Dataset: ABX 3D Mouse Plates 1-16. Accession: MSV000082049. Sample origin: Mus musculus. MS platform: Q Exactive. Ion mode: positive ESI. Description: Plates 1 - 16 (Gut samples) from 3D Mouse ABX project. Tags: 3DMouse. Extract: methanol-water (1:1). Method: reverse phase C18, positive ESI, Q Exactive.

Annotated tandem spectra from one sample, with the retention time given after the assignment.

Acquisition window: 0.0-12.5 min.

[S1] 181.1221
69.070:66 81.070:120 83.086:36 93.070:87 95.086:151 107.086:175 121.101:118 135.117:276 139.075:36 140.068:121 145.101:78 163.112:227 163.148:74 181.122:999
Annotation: Tentative: Dihydroactinidiolide (C11H16O2, [M+H]+), CC1(C)CCCC2(C)OC(=O)C=C12, or a close isomer. Compound class: Organoheterocyclic compounds > Benzofurans. RT 4.3 min.
Peak formulas, by exact mass: 69.070 C5H9+ (loss of C6H8O2); 81.070 C6H9+ (loss of C5H8O2); 83.086 C6H11+ (loss of C5H6O2); 93.070 C7H9+ (loss of C4H8O2); 95.086 C7H11+ (loss of C4H6O2); 107.086 C8H11+ (loss of C3H6O2); 121.101 C9H13+ (loss of C2H4O2); 135.117 C10H15+ (loss of CH2O2); 139.075 C8H11O2+ (loss of C3H6); 145.101 C11H13+ (loss of 2 H2O); 163.112 C11H15O+ (loss of H2O); 181.122 precursor

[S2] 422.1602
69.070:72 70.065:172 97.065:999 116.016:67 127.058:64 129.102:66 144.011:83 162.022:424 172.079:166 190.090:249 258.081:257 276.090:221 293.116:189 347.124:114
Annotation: C16H28N3O8S+; most likely C16H27N3O8S as [M+H]+. No structure assigned. Class: Carboxylic acids and derivatives. RT 2.1 min.
Peak formulas, by exact mass: 69.070 C5H9+; 70.065 C4H8N+; 97.065 C6H9O+; 116.016 C4H6NOS+; 127.058 C7H11S+; 129.102 C6H13N2O+; 144.011 C5H6NO2S+; 162.022 C5H8NO3S+; 172.079 C8H14NOS+; 190.090 C8H16NO2S+; 258.081 C14H14N2OS+•; 276.090 C11H18NO5S+ (loss of C5H10N2O3); 293.116 C11H21N2O5S+ (loss of C5H7NO3)
Possible structures for C16H27N3O8S [M+H]+ (probability): CCCC(CC(=O)O)SCC(NC(=O)CCC(N)C(=O)O)C(=O)NCC(=O)O (in silico): 0.11; CCC(O)C(CC=O)SCC(NC(=O)CCC(N)C(=O)O)C(=O)NCC(=O)O (in silico): 0.03; something else: 0.86

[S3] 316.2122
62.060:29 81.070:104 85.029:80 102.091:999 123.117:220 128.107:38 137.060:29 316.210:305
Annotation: C16H30NO5+; most likely C16H29NO5 as [M+H]+. No structure assigned. Class: Fatty Acyls. RT 1.8 min.
Peak formulas, by exact mass: 81.070 C6H9+; 85.029 C4H5O2+; 102.091 C5H12NO+; 123.117 C9H15+ (loss of C7H15NO5); 316.210 precursor
Possible structures for C16H29NO5 [M+H]+ (probability): COC(=O)CCC(=O)OCCN1C(C)(C)CC(O)CC1(C)C: 0.11; CC1(C)CC(OC(=O)CCCC(=O)O)CC(C)(C)N1CCO (in silico): 0.03; COC(=O)CCC(=O)OC1CC(C)(C)N(CCO)C(C)(C)C1 (in silico): 0.03; something else: 0.83

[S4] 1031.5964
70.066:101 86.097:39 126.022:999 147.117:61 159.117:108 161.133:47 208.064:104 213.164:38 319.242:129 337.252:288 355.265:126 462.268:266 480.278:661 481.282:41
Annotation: Ion formula C52H91N2O14S2+; adduct and structure open. Class: Steroids and steroid derivatives. RT 3.8 min.
Peak formulas, by exact mass: 70.066 C4H8N+; 126.022 C2H8NO3S+; 147.117 C11H15+; 159.117 C12H15+; 161.133 C12H17+; 208.064 C7H14NO4S+; 355.265 C24H35O2+; 462.268 C26H40NO4S+; 480.278 C26H42NO5S+
Possible structures for C26H45NO7S [2M+H]+ (probability): taurohyocholic acid, CC(CCC(=O)NCCS(=O)(=O)O)C1CCC2C3C(O)C(O)C4CC(O)CCC4(C)C3CCC12C: 0.30; something else: 0.70

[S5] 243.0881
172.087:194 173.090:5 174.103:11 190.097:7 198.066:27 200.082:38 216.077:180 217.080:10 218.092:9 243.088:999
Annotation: [M+H]+, C12H10N4O2, Cc1cc2nc3nc(O)nc(O)c3nc2cc1C, lumichrome [level 2]. Belongs to Organoheterocyclic compounds > Pteridines and derivatives. RT 3.2 min.
Peak formulas, by exact mass: 172.087 C10H10N3+ (loss of C2HNO2); 198.066 C11H8N3O+ (loss of CH3NO); 200.082 C11H10N3O+ (loss of HNCO); 216.077 C11H10N3O2+ (loss of HCN); 243.088 precursor

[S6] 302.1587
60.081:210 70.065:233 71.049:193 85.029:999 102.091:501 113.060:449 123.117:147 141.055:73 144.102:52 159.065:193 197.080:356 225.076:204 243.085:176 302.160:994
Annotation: acylcarnitine; CAR 7:2;O2; C14H23NO6; [M+H]+. Only the carbons, unsaturation and extra oxygens of the chain are known. RT 0.6 min.
Peak formulas, by exact mass: 60.081 C3H10N+; 70.065 C4H8N+; 71.049 C4H7O+; 85.029 C4H5O2+; 102.091 C5H12NO+; 113.060 C6H9O2+ (loss of C8H15NO4); 123.117 C9H15+ (loss of C5H9NO6); 141.055 C7H9O3+ (loss of C7H15NO3); 144.102 C7H14NO2+ (loss of C7H10O4); 159.065 C7H11O4+ (loss of C7H13NO2); 197.080 C10H13O4+ (loss of C4H11NO2); 225.076 C11H13O5+ (loss of C3H11NO); 243.085 C11H15O6+ (loss of C3H9N); 302.160 precursor

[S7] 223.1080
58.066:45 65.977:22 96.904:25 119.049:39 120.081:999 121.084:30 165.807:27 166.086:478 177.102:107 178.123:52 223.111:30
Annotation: [M+H]+, C11H14N2O3, C(=O)(CN)NC(Cc1ccccc1)C(=O)O, Glycyl-L-phenylalanine [level 2]. Compound class: Organic acids and derivatives > Carboxylic acids and derivatives. RT 0.7 min.
Peak formulas, by exact mass: 58.066 C3H8N+ (loss of C8H7NO3); 119.049 C8H7O+ (loss of C3H8N2O2); 120.081 C8H10N+ phenylalanine immonium; 166.086 C9H12NO2+ from *NC(Cc1ccccc1)C(=O)O; 177.102 C10H13N2O+ (loss of CH2O2)

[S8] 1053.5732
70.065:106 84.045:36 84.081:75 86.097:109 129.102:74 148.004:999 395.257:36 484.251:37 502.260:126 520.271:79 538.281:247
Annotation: Ion formula C52H90N2NaO14S2+; adduct and structure open. Class: Steroids and steroid derivatives. RT 3.9 min.
Peak formulas, by exact mass: 70.065 C4H8N+; 84.081 C5H10N+; 86.097 C5H12N+; 129.102 C6H13N2O+; 148.004 C2H7NNaO3S+
Possible structures for C26H45NO7S [2M+Na]+ (probability): taurohyocholic acid, CC(CCC(=O)NCCS(=O)(=O)O)C1CCC2C3C(O)C(O)C4CC(O)CCC4(C)C3CCC12C: 0.13; Taurocholic acid, CC(CCC(=O)NCCS(=O)(=O)O)C1CCC2C3C(O)CC4CC(O)CCC4(C)C3CC(O)C12C: 0.07; something else: 0.80

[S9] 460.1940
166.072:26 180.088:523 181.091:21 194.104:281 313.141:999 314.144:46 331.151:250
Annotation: 5-methyltetrahydrofolic acid, CN1c2c(nc(N)[nH]c2=O)NCC1CNc1ccc(C(=O)NC(CCC(=O)O)C(=O)O)cc1; C20H25N7O6, [M+H]+. No standard was run. Class: Pteridines and derivatives. RT 0.6 min.
Peak formulas, by exact mass: 180.088 C7H10N5O+ from *C1CNc2nc(N)[nH]c(=O)c2N1C; 194.104 C8H12N5O+ from *CC1CNc2nc(N)[nH]c(=O)c2N1C; 331.151 C15H19N6O3+ (loss of C5H7NO3)
Possible structures for C20H25N7O6 [M+H]+ (probability): 5-methyltetrahydrofolic acid, CN1c2c(nc(N)[nH]c2=O)NCC1CNc1ccc(C(=O)NC(CCC(=O)O)C(=O)O)cc1: 0.95; something else: 0.05

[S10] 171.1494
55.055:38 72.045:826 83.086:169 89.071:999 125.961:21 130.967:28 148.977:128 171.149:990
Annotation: C9H19N2O+; most likely C9H18N2O as [M+H]+. No structure assigned. RT 1.1 min.
Peak formulas, by exact mass: 72.045 C3H6NO+ (loss of C6H13N); 83.086 C6H11+ (loss of C3H8N2O); 89.071 C3H9N2O+ (loss of C6H10); 171.149 precursor
Possible structures for C9H18N2O [M+H]+ (probability): 3-Cyclohexyl-1,1-dimethylurea, CN(C)C(=O)NC1CCCCC1: 0.28; something else: 0.72

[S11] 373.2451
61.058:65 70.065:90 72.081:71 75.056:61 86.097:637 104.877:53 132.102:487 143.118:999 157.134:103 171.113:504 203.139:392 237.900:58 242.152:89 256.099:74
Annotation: C17H33N4O5+; most likely C17H32N4O5 as [M+H]+. No structure assigned. RT 2.8 min.
Peak formulas, by exact mass: 70.065 C4H8N+; 72.081 C4H10N+; 75.056 C2H7N2O+; 86.097 C5H12N+; 132.102 C6H14NO2+; 143.118 C7H15N2O+; 157.134 C8H17N2O+; 171.113 C8H15N2O2+; 203.139 C9H19N2O3+ (loss of C8H14N2O2)

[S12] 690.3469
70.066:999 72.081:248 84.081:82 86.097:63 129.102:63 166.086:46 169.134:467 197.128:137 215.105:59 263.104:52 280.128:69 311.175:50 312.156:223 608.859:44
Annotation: C32H48N7O10+; most likely C32H47N7O10 as [M+H]+. No structure assigned. Class: Carboxylic acids and derivatives. RT 3.0 min.
Peak formulas, by exact mass: 70.066 C4H8N+; 72.081 C4H10N+; 84.081 C5H10N+; 86.097 C5H12N+; 129.102 C6H13N2O+; 166.086 C9H12NO2+; 169.134 C9H17N2O+; 197.128 C10H17N2O2+; 215.105 C10H11N6+; 280.128 C13H18N3O4+; 311.175 C19H23N2O2+
Possible structures for C32H47N7O10 [M+H]+ (probability): CC(C)C(N)C(=O)NC(CC(=O)O)C(=O)N1CCCC1C(=O)NC(C(=O)NC(CC(N)=O)C(=O)NC(Cc1ccccc1)C(=O)O)C(C)C (in silico): 0.21; something else: 0.79

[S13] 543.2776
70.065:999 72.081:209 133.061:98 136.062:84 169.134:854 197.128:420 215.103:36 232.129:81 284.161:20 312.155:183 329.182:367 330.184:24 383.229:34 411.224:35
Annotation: C23H39N6O9+; most likely C23H38N6O9 as [M+H]+. No structure assigned. Class: Polypeptides. RT 0.7 min.
Peak formulas, by exact mass: 70.065 C4H8N+; 72.081 C4H10N+; 133.061 C4H9N2O3+; 136.062 C5H6N5+; 169.134 C9H17N2O+; 197.128 C10H17N2O2+; 232.129 C9H18N3O4+; 312.155 C14H22N3O5+
Possible structures for C23H38N6O9 [M+H]+ (probability): CC(C)C(N)C(=O)NC(CC(=O)O)C(=O)N1CCCC1C(=O)NC(C(=O)NC(CC(N)=O)C(=O)O)C(C)C (in silico): 0.20; something else: 0.80

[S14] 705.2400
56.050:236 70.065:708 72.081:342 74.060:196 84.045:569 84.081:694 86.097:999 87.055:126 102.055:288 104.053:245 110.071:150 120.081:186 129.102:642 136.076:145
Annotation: Precursor ion composition C25H46N4O15PS+; no structure assigned. RT 4.3 min.
Peak formulas, by exact mass: 56.050 C3H6N+; 70.065 C4H8N+; 72.081 C4H10N+; 74.060 C3H8NO+; 84.045 C4H6NO+; 84.081 C5H10N+; 86.097 C5H12N+; 87.055 C3H7N2O+; 102.055 C4H8NO2+; 104.053 C4H10NS+; 110.071 C5H8N3+; 120.081 C8H10N+; 129.102 C6H13N2O+; 136.076 C8H10NO+

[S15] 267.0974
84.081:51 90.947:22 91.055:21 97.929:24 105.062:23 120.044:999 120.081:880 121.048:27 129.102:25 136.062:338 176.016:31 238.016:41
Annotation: Aminobenzoyl-glutamate, Nc1ccc(C(=O)NC(CCC(=O)O)C(=O)O)cc1; C12H14N2O5, [M+H]+. No standard was run. Class: Carboxylic acids and derivatives. RT 0.5 min.
Peak formulas, by exact mass: 84.081 C5H10N+ (loss of C7H5NO5); 120.044 C7H6NO+ from *C(=O)c1ccc(N)cc1; 120.081 C8H10N+ (loss of C4H5NO5)
Possible structures for C12H14N2O5 [M+H]+ (probability): Aminobenzoyl-glutamate, Nc1ccc(C(=O)NC(CCC(=O)O)C(=O)O)cc1: 0.96; something else: 0.04

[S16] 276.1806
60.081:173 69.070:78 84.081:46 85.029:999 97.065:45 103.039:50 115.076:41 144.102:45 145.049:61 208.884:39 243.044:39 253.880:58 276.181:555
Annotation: Fragments are those of a acylcarnitine. Mass fits CAR 6:0;O, C13H25NO5, as [M+H]+. RT 0.7 min.
Peak formulas, by exact mass: 60.081 C3H10N+; 69.070 C5H9+; 84.081 C5H10N+ (loss of C8H16O5); 85.029 C4H5O2+ (loss of C9H21NO3); 97.065 C6H9O+ (loss of C7H17NO4); 103.039 C4H7O3+ (loss of C9H19NO2); 115.076 C6H11O2+ (loss of C7H15NO3); 144.102 C7H14NO2+ (loss of C6H12O3); 145.049 C6H9O4+ (loss of C7H17NO); 276.181 precursor

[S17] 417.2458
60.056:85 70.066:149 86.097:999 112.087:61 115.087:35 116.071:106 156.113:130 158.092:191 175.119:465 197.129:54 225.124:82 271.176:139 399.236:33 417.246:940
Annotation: C17H33N6O6+; most likely C17H32N6O6 as [M+H]+. No structure assigned. Class: Polypeptides. RT 0.6 min.
Peak formulas, by exact mass: 70.066 C4H8N+; 86.097 C5H12N+; 112.087 C5H10N3+; 116.071 C5H10NO2+; 156.113 C7H14N3O+; 158.092 C6H12N3O2+; 175.119 C6H15N4O2+; 197.129 C10H17N2O2+; 225.124 C11H17N2O3+ (loss of C6H16N4O3); 271.176 C12H23N4O3+ (loss of C5H10N2O3); 417.246 precursor

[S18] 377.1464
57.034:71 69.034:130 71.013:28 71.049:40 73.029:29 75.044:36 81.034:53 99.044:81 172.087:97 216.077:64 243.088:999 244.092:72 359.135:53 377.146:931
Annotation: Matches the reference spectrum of Riboflavin. Formula C17H20N4O6, ion [M+H]+, structure Cc1cc2nc3c(O)nc(=O)nc-3n(CC(O)C(O)C(O)CO)c2cc1C. (Pteridines and derivatives). RT 2.5 min.
Peak formulas, by exact mass: 57.034 C3H5O+; 69.034 C4H5O+; 71.013 C3H3O2+; 71.049 C4H7O+; 73.029 C3H5O2+; 75.044 C3H7O2+; 81.034 C5H5O+; 99.044 C5H7O2+; 172.087 C10H10N3+; 216.077 C11H10N3O2+ (loss of C6H11NO4); 243.088 C12H11N4O2+ from *n1c2nc(=O)nc(O)c-2nc2cc(C)c(C)cc21; 359.135 C17H19N4O5+ (loss of H2O); 377.146 precursor

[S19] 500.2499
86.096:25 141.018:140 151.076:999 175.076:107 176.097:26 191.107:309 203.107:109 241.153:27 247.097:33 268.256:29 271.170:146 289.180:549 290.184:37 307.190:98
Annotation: C24H38NO10+; most likely C24H34O10 as [M+NH4]+. No structure assigned. RT 4.3 min.
Peak formulas, by exact mass: 141.018 C6H5O4+; 151.076 C9H11O2+; 175.076 C11H11O2+; 191.107 C12H15O2+; 203.107 C13H15O2+; 271.170 C18H23O2+; 289.180 C18H25O3+; 307.190 C18H27O4+ (loss of C6H11NO6)

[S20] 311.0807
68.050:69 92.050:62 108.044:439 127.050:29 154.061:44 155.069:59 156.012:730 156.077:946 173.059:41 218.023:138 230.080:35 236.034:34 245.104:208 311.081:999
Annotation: Neutral formula C12H14N4O4S ([M+H]+); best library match Sulfadimethoxine, SMILES COc1cc(NS(=O)(=O)c2ccc(N)cc2)nc(OC)n1. Compound class: Benzenoids > Benzene and substituted derivatives. RT 3.6 min.
Peak formulas, by exact mass: 92.050 C6H6N+ from *c1ccc(N)cc1; 108.044 C6H6NO+; 127.050 C5H7N2O2+ (loss of C7H8N2O2S); 154.061 C6H8N3O2+ from *Nc1cc(OC)nc(OC)n1; 156.012 C6H6NO2S+ from *S(=O)(=O)c1ccc(N)cc1; 156.077 C6H10N3O2+ from *Nc1cc(OC)nc(OC)n1; 218.023 C6H8N3O4S+ from *S(=O)(=O)Nc1cc(OC)nc(OC)n1; 245.104 C12H13N4O2+ (loss of H2O2S); 311.081 precursor

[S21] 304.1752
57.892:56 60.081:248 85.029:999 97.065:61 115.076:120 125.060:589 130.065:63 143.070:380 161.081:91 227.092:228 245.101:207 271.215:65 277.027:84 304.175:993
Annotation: Lipid: CAR 7:1;O2 (C14H25NO6, [M+H]+). Only the carbons, unsaturation and extra oxygens of the chain are known. RT 0.8 min.
Peak formulas, by exact mass: 60.081 C3H10N+; 85.029 C4H5O2+; 97.065 C6H9O+; 115.076 C6H11O2+ (loss of C8H15NO4); 125.060 C7H9O2+ (loss of C7H17NO4); 130.065 C9H8N+ (loss of C5H18O6); 143.070 C7H11O3+ (loss of C7H15NO3); 161.081 C7H13O4+ (loss of C7H13NO2); 227.092 C11H15O5+ (loss of C3H11NO); 245.101 C11H17O6+ (loss of C3H9N); 304.175 precursor

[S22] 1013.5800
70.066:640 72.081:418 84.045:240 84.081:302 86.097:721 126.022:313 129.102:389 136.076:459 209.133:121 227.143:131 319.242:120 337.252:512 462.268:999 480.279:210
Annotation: Ion formula C52H89N2O13S2+; adduct and structure open. Another ion of the same compound would help confirm this. RT 4.2 min.
Peak formulas, by exact mass: 70.066 C4H8N+; 72.081 C4H10N+; 84.045 C4H6NO+; 84.081 C5H10N+; 86.097 C5H12N+; 126.022 C2H8NO3S+; 129.102 C6H13N2O+; 136.076 C8H10NO+; 227.143 C16H19O+; 462.268 C26H40NO4S+

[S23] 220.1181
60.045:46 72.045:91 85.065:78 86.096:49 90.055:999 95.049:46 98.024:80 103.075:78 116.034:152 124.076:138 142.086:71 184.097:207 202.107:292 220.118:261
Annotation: Level 2: pantothenic acid | C9H17NO5 | [M+H]+ | CC(C)(CO)C(O)C(=O)NCCC(=O)O. (Organic oxygen compounds > Organooxygen compounds). RT 0.5 min.
Peak formulas, by exact mass: 72.045 C3H6NO+ (loss of C6H12O4); 85.065 C5H9O+ (loss of C4H9NO4); 86.096 C5H12N+ (loss of C4H6O5); 90.055 C3H8NO2+ (loss of C6H10O3); 95.049 C6H7O+ (loss of C3H11NO4); 98.024 C4H4NO2+ (loss of C5H14O3); 103.075 C5H11O2+ from *C(O)C(C)(C)CO; 116.034 C4H6NO3+ from *C(=O)NCCC(=O)O; 124.076 C7H10NO+ (loss of C2H8O4); 142.086 C7H12NO2+ (loss of C2H6O3); 184.097 C9H14NO3+ (loss of 2 H2O); 202.107 C9H16NO4+ (loss of H2O); 220.118 precursor

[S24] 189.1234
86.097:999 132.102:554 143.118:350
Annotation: C8H17N2O3+; most likely C8H16N2O3 as [M+H]+. No structure assigned. Class: Carboxylic acids and derivatives. RT 0.6 min.
Peak formulas, by exact mass: 86.097 C5H12N+ (loss of C3H5NO3); 132.102 C6H14NO2+ (loss of C2H3NO); 143.118 C7H15N2O+ (loss of CH2O2)
Possible structures for C8H16N2O3 [M+H]+ (probability): Gly-Ile, CCC(C)C(NC(=O)CN)C(=O)O: 0.16; Gly-Leu, CC(C)CC(NC(=O)CN)C(=O)O: 0.12; something else: 0.72

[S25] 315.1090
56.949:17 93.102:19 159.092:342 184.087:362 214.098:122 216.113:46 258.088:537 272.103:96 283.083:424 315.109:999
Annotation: C15H15N4O4+; most likely C15H14N4O4 as [M+H]+. No structure assigned. Class: Pteridines and derivatives. RT 3.1 min.
Peak formulas, by exact mass: 159.092 C10H11N2+ (loss of C5H4N2O4); 184.087 C11H10N3+ (loss of C4H5NO4); 214.098 C12H12N3O+ (loss of C3H3NO3); 216.113 C12H14N3O+ (loss of C3HNO3); 258.088 C13H12N3O3+ (loss of C2H3NO); 272.103 C14H14N3O3+ (loss of HNCO); 283.083 C14H11N4O3+ (loss of CH4O); 315.109 precursor

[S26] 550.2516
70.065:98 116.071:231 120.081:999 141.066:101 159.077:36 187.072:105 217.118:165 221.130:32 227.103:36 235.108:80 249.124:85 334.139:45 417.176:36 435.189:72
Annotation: C25H36N5O9+; most likely C25H35N5O9 as [M+H]+. No structure assigned. RT 2.5 min.
Peak formulas, by exact mass: 70.065 C4H8N+; 116.071 C5H10NO2+; 120.081 C8H10N+; 141.066 C6H9N2O2+; 187.072 C7H11N2O4+; 217.118 C9H17N2O4+; 235.108 C12H15N2O3+; 249.124 C13H17N2O3+; 334.139 C16H20N3O5+

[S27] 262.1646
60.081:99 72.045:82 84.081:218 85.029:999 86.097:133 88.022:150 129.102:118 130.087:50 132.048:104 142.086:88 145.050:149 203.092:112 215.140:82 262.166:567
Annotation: acylcarnitine; CAR 5:0;O; C12H23NO5; [M+H]+. RT 0.5 min.
Peak formulas, by exact mass: 60.081 C3H10N+; 72.045 C3H6NO+ (loss of C9H18O4); 84.081 C5H10N+ (loss of C7H14O5); 85.029 C4H5O2+ (loss of C8H19NO3); 86.097 C5H12N+ (loss of C7H12O5); 130.087 C6H12NO2+ (loss of C6H12O3); 142.086 C7H12NO2+ (loss of C5H12O3); 145.050 C6H9O4+ (loss of C6H15NO); 203.092 C9H15O5+ (loss of C3H9N); 262.166 precursor

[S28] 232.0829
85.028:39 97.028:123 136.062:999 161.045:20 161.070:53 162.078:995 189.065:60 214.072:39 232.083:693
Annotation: Ion formula C10H10N5O2+; adduct and structure open. Class: Imidazopyrimidines. RT 0.5 min.
Peak formulas, by exact mass: 97.028 C5H5O2+ (loss of C5H5N5); 136.062 C5H6N5+ (loss of C5H4O2); 162.078 C7H8N5+ (loss of C3H2O2); 232.083 precursor

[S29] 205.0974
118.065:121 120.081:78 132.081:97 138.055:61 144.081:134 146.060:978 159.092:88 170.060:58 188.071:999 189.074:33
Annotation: Level 2: Tryptophan | C11H12N2O2 | [M+H]+ | NC(Cc1c[nH]c2ccccc12)C(=O)O The spectrum does not separate it from O=C(O)CNCc1c[nH]c2ccccc12. Belongs to Organoheterocyclic compounds / Indoles and derivatives. RT 0.8 min.
Peak formulas, by exact mass: 118.065 C8H8N+ (loss of C3H5NO2); 132.081 C9H10N+ (loss of C2H3NO2); 144.081 C10H10N+ (loss of CH3NO2); 146.060 C9H8NO+ (loss of C2H5NO); 159.092 C10H11N2+ (loss of CH2O2); 170.060 C11H8NO+ (loss of H2O + NH3); 188.071 C11H10NO2+ (loss of NH3)

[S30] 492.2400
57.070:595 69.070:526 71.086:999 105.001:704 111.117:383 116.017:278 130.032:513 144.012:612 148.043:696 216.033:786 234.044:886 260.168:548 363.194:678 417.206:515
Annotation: C21H38N3O8S+; most likely C21H37N3O8S as [M+H]+. No structure assigned. Class: Carboxylic acids and derivatives. RT 4.3 min.
Peak formulas, by exact mass: 57.070 C4H9+; 69.070 C5H9+; 71.086 C5H11+; 105.001 C3H5O2S+; 111.117 C8H15+; 116.017 C4H6NOS+; 130.032 C5H8NOS+; 144.012 C5H6NO2S+; 148.043 C5H10NO2S+; 216.033 C8H10NO4S+; 234.044 C8H12NO5S+; 260.168 C13H26NO2S+; 363.194 C16H31N2O5S+ (loss of C5H7NO3); 417.206 C19H33N2O6S+ (loss of C2H5NO2)
Possible structures for C21H37N3O8S [M+H]+ (probability): CCCCC(CC)COC(=O)CCSCC(NC(=O)CCC(N)C(=O)O)C(=O)NCC(=O)O (in silico): 0.13; CCCCCCCCOC(=O)CCSCC(NC(=O)CCC(N)C(=O)O)C(=O)NCC(=O)O (in silico): 0.04; something else: 0.83

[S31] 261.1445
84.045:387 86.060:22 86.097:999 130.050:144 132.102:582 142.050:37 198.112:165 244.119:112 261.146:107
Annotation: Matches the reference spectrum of gamma-Glutamylleucine. Formula C11H20N2O5, ion [M+H]+, structure CC(C)CC(NC(=O)CCC(N)C(=O)O)C(=O)O. Stereochemistry is not determined. Compound class: Organic acids and derivatives / Carboxylic acids and derivatives. RT 0.9 min.
Peak formulas, by exact mass: 84.045 C4H6NO+ (loss of C7H15NO4); 86.060 C4H8NO+ (loss of C7H13NO4); 86.097 C5H12N+ (loss of C6H9NO5); 130.050 C5H8NO3+ (loss of C6H13NO2); 132.102 C6H14NO2+ (loss of C5H7NO3); 142.050 C6H8NO3+ (loss of C5H13NO2); 198.112 C10H16NO3+ (loss of CH5NO2); 244.119 C11H18NO5+ (loss of NH3); 261.146 precursor
